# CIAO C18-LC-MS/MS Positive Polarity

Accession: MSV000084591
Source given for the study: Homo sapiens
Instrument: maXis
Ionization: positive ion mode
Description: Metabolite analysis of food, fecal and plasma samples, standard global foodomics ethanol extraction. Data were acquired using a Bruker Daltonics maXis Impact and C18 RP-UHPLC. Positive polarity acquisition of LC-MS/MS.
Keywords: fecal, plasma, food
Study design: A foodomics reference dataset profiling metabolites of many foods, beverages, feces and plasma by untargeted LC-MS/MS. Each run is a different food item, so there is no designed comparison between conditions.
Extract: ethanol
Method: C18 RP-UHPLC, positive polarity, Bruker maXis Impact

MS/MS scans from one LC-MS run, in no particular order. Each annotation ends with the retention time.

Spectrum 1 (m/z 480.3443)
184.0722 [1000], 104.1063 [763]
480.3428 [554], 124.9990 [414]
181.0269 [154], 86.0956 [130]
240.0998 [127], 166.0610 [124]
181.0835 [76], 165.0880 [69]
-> C24H51NO6P+; most likely C24H50NO6P as [M+H]+. No structure assigned. (p = 0.95). RT 433 s.
Peak formulas, by exact mass: 86.0956: C5H12N+; 104.1063: C5H14NO+; 124.9990: C2H6O4P+; 166.0610: C5H13NO3P+; 184.0722: C5H15NO4P+; 480.3428: C24H51NO6P+ precursor

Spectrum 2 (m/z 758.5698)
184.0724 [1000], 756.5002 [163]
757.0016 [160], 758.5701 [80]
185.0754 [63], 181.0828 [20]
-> Level 3: PC 34:2 | C42H80NO8P | [M+H]+. Sum composition; the individual chains are not resolved. RT 701 s.
Peak formulas, by exact mass: 184.0724: C5H15NO4P+; 758.5701: C42H81NO8P+ precursor

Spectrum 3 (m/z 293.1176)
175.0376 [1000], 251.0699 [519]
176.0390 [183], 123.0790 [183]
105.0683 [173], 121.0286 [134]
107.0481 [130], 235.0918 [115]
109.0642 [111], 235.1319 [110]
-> The ion is C19H17O3+. (p = 0.97). RT 337 s.
Chance of each structure for C19H16O3 [M+H]+: O=c1oc2ccccc2c(O)c1C1CCCc2ccccc21 0.28; 3-[cyclopropyl(phenyl)methyl]-4-hydroxychromen-2-one, O=c1oc2ccccc2c(O)c1C(c1ccccc1)C1CC1 0.10; something else 0.62
Peak formulas, by exact mass: 105.0683: C8H9+; 107.0481: C7H7O+; 109.0642: C7H9O+; 121.0286: C7H5O2+; 175.0376: C10H7O3+; 251.0699: C16H11O3+ (C3H6 lost)

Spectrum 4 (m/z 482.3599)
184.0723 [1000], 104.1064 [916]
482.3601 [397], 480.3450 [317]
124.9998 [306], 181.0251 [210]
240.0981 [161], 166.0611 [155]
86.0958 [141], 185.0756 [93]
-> Tentative: LPC O-16:0 (C24H52NO6P, [M+H]+). Branching and the place of the chain on the backbone are not determined. RT 431 s.
Peak formulas, by exact mass: 86.0958: C5H12N+; 104.1064: C5H14NO+; 124.9998: C2H6O4P+; 166.0611: C5H13NO3P+; 184.0723: C5H15NO4P+; 482.3601: C24H53NO6P+ precursor

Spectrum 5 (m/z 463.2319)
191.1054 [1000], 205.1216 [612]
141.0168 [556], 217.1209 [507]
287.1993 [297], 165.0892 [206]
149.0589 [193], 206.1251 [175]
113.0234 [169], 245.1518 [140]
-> The ion is C25H35O8+. (p = 0.98). RT 356 s.
Peak formulas, by exact mass: 113.0234: C5H5O3+; 141.0168: C6H5O4+; 149.0589: C9H9O2+; 165.0892: C10H13O2+; 191.1054: C12H15O2+; 205.1216: C13H17O2+; 217.1209: C14H17O2+; 245.1518: C16H21O2+; 287.1993: C19H27O2+

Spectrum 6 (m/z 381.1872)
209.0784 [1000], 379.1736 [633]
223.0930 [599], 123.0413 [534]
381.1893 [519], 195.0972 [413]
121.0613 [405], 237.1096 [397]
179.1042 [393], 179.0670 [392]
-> C18H30NaO7+; most likely C18H30O7 as [M+Na]+. No structure assigned. (p = 0.92). RT 786 s.
Peak formulas, by exact mass: 121.0613: C6H10NaO+; 179.0670: C8H12NaO3+; 179.1042: C9H16NaO2+; 223.0930: C10H16NaO4+; 381.1893: C18H30NaO7+ precursor

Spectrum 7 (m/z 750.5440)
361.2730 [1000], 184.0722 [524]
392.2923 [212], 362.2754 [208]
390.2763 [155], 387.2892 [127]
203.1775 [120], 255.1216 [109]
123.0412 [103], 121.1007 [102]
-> The ion is C43H77NO7P+. (p = 0.94). RT 603 s.
Peak formulas, by exact mass: 121.1007: C9H13+; 184.0722: C5H15NO4P+; 203.1775: C15H23+; 361.2730: C23H37O3+; 387.2892: C25H39O3+

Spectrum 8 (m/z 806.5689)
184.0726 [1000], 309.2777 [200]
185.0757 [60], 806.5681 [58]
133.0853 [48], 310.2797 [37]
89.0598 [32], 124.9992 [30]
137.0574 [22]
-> Fragments are those of a phosphatidylcholine. Mass fits PC 38:6, C46H80NO8P, as [M+H]+. Sum composition; the individual chains are not resolved. RT 486 s.
Peak formulas, by exact mass: 184.0726: C5H15NO4P+; 309.2777: C20H37O2+; 806.5681: C46H81NO8P+ precursor

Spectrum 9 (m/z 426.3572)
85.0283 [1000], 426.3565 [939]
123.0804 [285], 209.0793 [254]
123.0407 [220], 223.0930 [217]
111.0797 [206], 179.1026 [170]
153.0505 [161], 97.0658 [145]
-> Level 3: CAR 18:1 | C25H47NO4 | [M+H]+. The chain is known only by its carbons and double bonds. RT 462 s.
Peak formulas, by exact mass: 85.0283: C4H5O2+; 111.0797: C7H11O+; 426.3565: C25H48NO4+ precursor

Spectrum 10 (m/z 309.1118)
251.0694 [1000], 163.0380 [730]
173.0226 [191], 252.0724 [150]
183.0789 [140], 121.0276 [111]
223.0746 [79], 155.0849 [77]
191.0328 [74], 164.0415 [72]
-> C19H17O4+; most likely C19H16O4 as [M+H]+. No structure assigned. (p = 1.00). RT 349 s.
Peak formulas, by exact mass: 121.0276: C7H5O2+; 155.0849: C12H11+; 163.0380: C9H7O3+; 183.0789: C13H11O+; 191.0328: C10H7O4+; 223.0746: C15H11O2+ (C4H6O2 lost); 251.0694: C16H11O3+ (C3H6O lost)

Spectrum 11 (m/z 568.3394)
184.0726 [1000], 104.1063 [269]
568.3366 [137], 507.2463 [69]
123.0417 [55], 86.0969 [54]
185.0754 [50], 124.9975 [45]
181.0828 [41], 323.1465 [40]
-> Level 3: LPC 22:6 | C30H50NO7P | [M+H]+. RT 410 s.
Peak formulas, by exact mass: 86.0969: C5H12N+; 104.1063: C5H14NO+; 184.0726: C5H15NO4P+; 568.3366: C30H51NO7P+ precursor

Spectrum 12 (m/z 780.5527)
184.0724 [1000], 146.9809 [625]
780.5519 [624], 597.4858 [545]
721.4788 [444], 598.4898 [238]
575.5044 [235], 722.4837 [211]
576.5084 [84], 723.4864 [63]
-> The ion is C42H80NNaO8P+. (p = 0.98). RT 790 s.
Peak formulas, by exact mass: 146.9809: C2H5NaO4P+; 721.4788: C39H71NaO8P+ (C3H9N lost); 780.5519: C42H80NNaO8P+ precursor

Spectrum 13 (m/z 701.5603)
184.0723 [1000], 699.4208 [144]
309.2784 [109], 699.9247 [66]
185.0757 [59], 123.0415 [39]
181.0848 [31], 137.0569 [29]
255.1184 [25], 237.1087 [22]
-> sphingomyelin; SM 34:2;O2; C39H77N2O6P; [M+H]+. RT 491 s.
Peak formulas, by exact mass: 184.0723: C5H15NO4P+; 309.2784: C20H37O2+
